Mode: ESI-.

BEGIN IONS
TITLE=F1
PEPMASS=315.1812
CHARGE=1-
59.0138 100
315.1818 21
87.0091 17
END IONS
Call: Composition C16H27O6-; not identified further. Estimated probability 0.99. Retention time: 18.9 min. CE 30.

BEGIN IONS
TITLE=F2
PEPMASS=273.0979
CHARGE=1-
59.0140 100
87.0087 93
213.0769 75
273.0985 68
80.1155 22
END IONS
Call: Composition C12H17O7-; not identified further. Estimated probability 0.99. Retention time: 19.0 min. CE 30.

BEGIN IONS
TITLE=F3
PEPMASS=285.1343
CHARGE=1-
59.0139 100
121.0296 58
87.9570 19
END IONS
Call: Composition C14H21O6-; not identified further. Estimated probability 0.90. Retention time: 19.0 min. CE 30.

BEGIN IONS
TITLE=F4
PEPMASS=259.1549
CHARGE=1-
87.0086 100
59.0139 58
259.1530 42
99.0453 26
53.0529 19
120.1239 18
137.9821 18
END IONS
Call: Composition C13H23O5-; not identified further. Estimated probability 0.99. Retention time: 19.0 min. CE 30.

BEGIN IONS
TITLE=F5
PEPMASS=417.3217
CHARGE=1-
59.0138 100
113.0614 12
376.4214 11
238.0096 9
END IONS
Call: Composition C23H45O6-; not identified further. Estimated probability 0.97. Retention time: 19.0 min. CE 30.

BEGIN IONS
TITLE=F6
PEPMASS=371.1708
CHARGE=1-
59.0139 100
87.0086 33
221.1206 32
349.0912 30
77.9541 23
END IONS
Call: Composition C18H27O8-; not identified further. Estimated probability 0.90. Retention time: 19.0 min. CE 30.

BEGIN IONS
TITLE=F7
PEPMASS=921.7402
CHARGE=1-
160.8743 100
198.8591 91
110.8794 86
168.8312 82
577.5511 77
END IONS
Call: No confident match or formula. Retention time: 19.0 min. CE 30.

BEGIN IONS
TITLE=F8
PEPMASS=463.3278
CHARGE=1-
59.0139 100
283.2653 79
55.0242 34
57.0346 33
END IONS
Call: Composition C24H47O8-; not identified further. This ion alone may not settle the call. Estimated probability 0.94. Retention time: 19.0 min. CE 30.

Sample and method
Organism or sample type: Caenorhabditis elegans
Mass spectrometer: Thermo Orbitrap ID-X Tribrid
Preparation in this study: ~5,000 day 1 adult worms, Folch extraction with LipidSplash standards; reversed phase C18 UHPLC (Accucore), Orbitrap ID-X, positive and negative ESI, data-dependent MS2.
Run details: method: negative mode lipidomics, C18; time: day 1 adult; genotype: wild type; material: whole worms (day 1 adults); medium: NGM plates with OP50, 51 mM NaCl
Title: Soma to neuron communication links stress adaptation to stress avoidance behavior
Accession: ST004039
